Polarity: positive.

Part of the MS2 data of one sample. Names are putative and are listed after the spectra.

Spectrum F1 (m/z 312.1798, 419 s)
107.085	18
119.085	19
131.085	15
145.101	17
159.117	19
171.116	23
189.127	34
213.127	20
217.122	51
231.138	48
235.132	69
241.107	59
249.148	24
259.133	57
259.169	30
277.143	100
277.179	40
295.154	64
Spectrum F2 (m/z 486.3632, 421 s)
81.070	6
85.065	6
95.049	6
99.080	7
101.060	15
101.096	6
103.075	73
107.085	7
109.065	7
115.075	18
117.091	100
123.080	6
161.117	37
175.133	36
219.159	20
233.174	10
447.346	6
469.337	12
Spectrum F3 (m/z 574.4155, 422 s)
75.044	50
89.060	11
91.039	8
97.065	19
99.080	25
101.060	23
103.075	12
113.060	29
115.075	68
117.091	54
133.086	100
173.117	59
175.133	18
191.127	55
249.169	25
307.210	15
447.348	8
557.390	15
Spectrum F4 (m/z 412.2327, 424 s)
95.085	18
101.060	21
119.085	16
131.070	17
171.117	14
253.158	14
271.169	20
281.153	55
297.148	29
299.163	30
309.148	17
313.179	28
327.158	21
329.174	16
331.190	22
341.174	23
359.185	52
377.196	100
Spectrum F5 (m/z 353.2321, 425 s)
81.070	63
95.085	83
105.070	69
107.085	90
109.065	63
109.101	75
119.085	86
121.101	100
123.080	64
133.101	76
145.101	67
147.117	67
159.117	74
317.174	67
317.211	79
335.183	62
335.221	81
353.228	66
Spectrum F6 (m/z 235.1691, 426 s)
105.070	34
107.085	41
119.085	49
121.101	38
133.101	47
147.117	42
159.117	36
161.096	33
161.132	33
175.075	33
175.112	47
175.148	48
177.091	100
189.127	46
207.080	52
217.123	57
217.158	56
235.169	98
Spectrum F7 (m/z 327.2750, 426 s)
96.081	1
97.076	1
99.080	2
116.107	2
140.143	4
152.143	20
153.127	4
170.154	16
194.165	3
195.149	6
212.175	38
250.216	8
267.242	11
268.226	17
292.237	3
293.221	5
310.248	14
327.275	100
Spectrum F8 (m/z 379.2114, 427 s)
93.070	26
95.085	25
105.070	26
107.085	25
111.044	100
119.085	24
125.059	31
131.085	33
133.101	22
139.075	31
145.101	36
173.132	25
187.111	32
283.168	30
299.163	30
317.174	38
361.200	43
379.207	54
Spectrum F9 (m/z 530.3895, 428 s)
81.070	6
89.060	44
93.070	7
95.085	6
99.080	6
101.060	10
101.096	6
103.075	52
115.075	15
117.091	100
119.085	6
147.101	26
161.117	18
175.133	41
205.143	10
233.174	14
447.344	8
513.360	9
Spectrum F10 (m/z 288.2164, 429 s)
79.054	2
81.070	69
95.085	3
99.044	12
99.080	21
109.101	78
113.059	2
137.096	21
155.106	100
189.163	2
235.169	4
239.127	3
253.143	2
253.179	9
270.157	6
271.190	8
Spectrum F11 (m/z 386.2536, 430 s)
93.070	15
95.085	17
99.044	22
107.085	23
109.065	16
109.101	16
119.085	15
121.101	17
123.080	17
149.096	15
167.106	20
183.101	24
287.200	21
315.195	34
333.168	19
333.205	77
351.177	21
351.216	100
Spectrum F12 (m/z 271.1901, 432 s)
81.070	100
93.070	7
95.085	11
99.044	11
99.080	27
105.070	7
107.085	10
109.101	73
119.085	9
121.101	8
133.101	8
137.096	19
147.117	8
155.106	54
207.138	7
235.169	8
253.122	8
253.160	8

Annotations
F1 (312.1798): Ion C16H26NO5+, likely [M+NH4]+ of C16H22O5; structure open.
Fragment ions: 295.154: C16H23O5+ loss of NH3 | 277.143: C16H21O4+ loss of H2O + NH3 | 259.133: C16H19O3+ loss of 2 H2O + NH3 | 249.148: C15H21O3+ loss of CH5NO2 | 241.107: C12H17O5+ loss of C4H9N | 235.132: C14H19O3+ loss of C2H7NO2 | 231.138: C15H19O2+ loss of CH7NO3 | 217.122: C14H17O2+ loss of C2H9NO3 | 213.127: C15H17O+ loss of CH9NO4 | 189.127: C13H17O+ | 171.116: C13H15+ | 131.085: C10H11+ | 119.085: C9H11+ | 107.085: C8H11+
F2 (486.3632): Ion C23H52NO9+, likely [M+NH4]+ of C23H48O9; structure open.
Fragment ions: 469.337: C23H49O9+ loss of NH3 | 233.174: C12H25O4+ | 219.159: C11H23O4+ | 175.133: C9H19O3+ | 161.117: C8H17O3+ | 123.080: C8H11O+ | 117.091: C6H13O2+ | 115.075: C6H11O2+ | 109.065: C7H9O+ | 107.085: C8H11+ | 103.075: C5H11O2+ | 101.096: C6H13O+ | 101.060: C5H9O2+ | 99.080: C6H11O+ | 95.049: C6H7O+ | 85.065: C5H9O+ | 81.070: C6H9+
Candidates for C23H48O9 [M+NH4]+, with the chance of each: CC(O)COC(C)COC(C)COC(C)COC(C)COC(C)COC(C)COCCO (in silico): 6% | CC(CO)OCC(C)OCC(C)OCC(C)OCC(C)OCC(C)OCC(C)OCCO (in silico): 5% | something else: 89%
F3 (574.4155): Ion C27H60NO11+, likely [M+NH4]+ of C27H56O11; structure open.
Fragment ions: 557.390: C27H57O11+ loss of NH3 | 307.210: C15H31O6+ | 249.169: C12H25O5+ | 191.127: C9H19O4+ | 175.133: C9H19O3+ | 173.117: C9H17O3+ | 117.091: C6H13O2+ | 115.075: C6H11O2+ | 113.060: C6H9O2+ | 103.075: C5H11O2+ | 101.060: C5H9O2+ | 99.080: C6H11O+ | 97.065: C6H9O+ | 91.039: C3H7O3+ | 89.060: C4H9O2+ | 75.044: C3H7O2+
F4 (412.2327): Ion C21H34NO7+, likely [M+NH4]+ of C21H30O7; structure open.
Fragment ions: 377.196: C21H29O6+ loss of H2O + NH3 | 359.185: C21H27O5+ loss of 2 H2O + NH3 | 341.174: C21H25O4+ loss of H9NO3 | 331.190: C20H27O4+ loss of CH7NO3 | 329.174: C20H25O4+ loss of CH9NO3 | 327.158: C20H23O4+ loss of CH11NO3 | 313.179: C20H25O3+ loss of CH9NO4 | 309.148: C20H21O3+ | 299.163: C19H23O3+ | 297.148: C19H21O3+ | 281.153: C19H21O2+ | 271.169: C18H23O2+ | 253.158: C18H21O+ | 171.117: C13H15+ | 131.070: C6H11O3+ | 119.085: C9H11+ | 101.060: C5H9O2+ | 95.085: C7H11+
F5 (353.2321): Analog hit: FA 18:2;O3 | [M+H-H2O]+ | delta +42.0106 | +C2H2O. (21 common, 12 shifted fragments) That gives C20H33O5+. The link is tentative.
Fragment ions: 353.228: C20H33O5+ (precursor) | 335.221: C20H31O4+ loss of H2O | 317.211: C20H29O3+ loss of 2 H2O | 123.080: C8H11O+ | 119.085: C9H11+ | 109.101: C8H13+ | 109.065: C7H9O+ | 107.085: C8H11+ | 105.070: C8H9+ | 95.085: C7H11+ | 81.070: C6H9+
F6 (235.1691): Ion formula C15H23O2+; adduct and structure open.
Fragment ions: 235.169: C15H23O2+ (precursor) | 217.158: C15H21O+ loss of H2O | 189.127: C13H17O+ loss of C2H6O | 177.091: C11H13O2+ loss of C4H10 | 175.148: C13H19+ loss of C2H4O2 | 175.112: C12H15O+ loss of C3H8O | 161.132: C12H17+ loss of C3H6O2 | 161.096: C11H13O+ loss of C4H10O | 119.085: C9H11+ | 107.085: C8H11+ | 105.070: C8H9+
F7 (327.2750): Ion C17H35N4O2+, likely [M+H]+ of C17H34N4O2; structure open.
Fragment ions: 327.275: C17H35N4O2+ (precursor) | 310.248: C17H32N3O2+ loss of NH3 | 292.237: C17H30N3O+ loss of H2O + NH3 | 268.226: C16H30NO2+ loss of CH5N3 | 267.242: C16H31N2O+ loss of CH4N2O | 250.216: C16H28NO+ loss of CH7N3O | 212.175: C11H22N3O+ | 195.149: C11H19N2O+ | 194.165: C11H20N3+ | 170.154: C10H20NO+ | 153.127: C10H17O+ | 152.143: C10H18N+ | 140.143: C9H18N+ | 116.107: C6H14NO+ | 99.080: C6H11O+
F8 (379.2114): Unknown.
F9 (530.3895): Ion C25H56NO10+, likely [M+NH4]+ of C25H52O10; structure open. Class: Organooxygen compounds.
Fragment ions: 233.174: C12H25O4+ | 205.143: C10H21O4+ | 175.133: C9H19O3+ | 161.117: C8H17O3+ | 147.101: C7H15O3+ | 119.085: C9H11+ | 117.091: C6H13O2+ | 115.075: C6H11O2+ | 103.075: C5H11O2+ | 101.096: C6H13O+ | 101.060: C5H9O2+ | 99.080: C6H11O+ | 95.085: C7H11+ | 93.070: C7H9+ | 89.060: C4H9O2+ | 81.070: C6H9+
F10 (288.2164): Ion formula C15H30NO4+; adduct and structure open.
Fragment ions: 271.190: C15H27O4+ loss of NH3 | 253.179: C15H25O3+ loss of H2O + NH3 | 155.106: C9H15O2+ | 137.096: C9H13O+ | 109.101: C8H13+ | 99.080: C6H11O+ | 99.044: C5H7O2+ | 81.070: C6H9+
F11 (386.2536): Ion C20H36NO6+, likely [M+NH4]+ of C20H32O6; structure open.
Fragment ions: 351.216: C20H31O5+ loss of H2O + NH3 | 333.205: C20H29O4+ loss of 2 H2O + NH3 | 315.195: C20H27O3+ loss of H9NO3 | 287.200: C19H27O2+ loss of CH9NO4 | 183.101: C10H15O3+ | 167.106: C10H15O2+ | 149.096: C10H13O+ | 123.080: C8H11O+ | 119.085: C9H11+ | 109.101: C8H13+ | 109.065: C7H9O+ | 107.085: C8H11+ | 99.044: C5H7O2+ | 95.085: C7H11+ | 93.070: C7H9+
F12 (271.1901): Ion C15H27O4+, likely [M+H]+ of C15H26O4; structure open.
Fragment ions: 235.169: C15H23O2+ loss of 2 H2O | 207.138: C13H19O2+ loss of C2H8O2 | 155.106: C9H15O2+ | 137.096: C9H13O+ | 119.085: C9H11+ | 109.101: C8H13+ | 107.085: C8H11+ | 105.070: C8H9+ | 99.080: C6H11O+ | 99.044: C5H7O2+ | 95.085: C7H11+ | 93.070: C7H9+ | 81.070: C6H9+
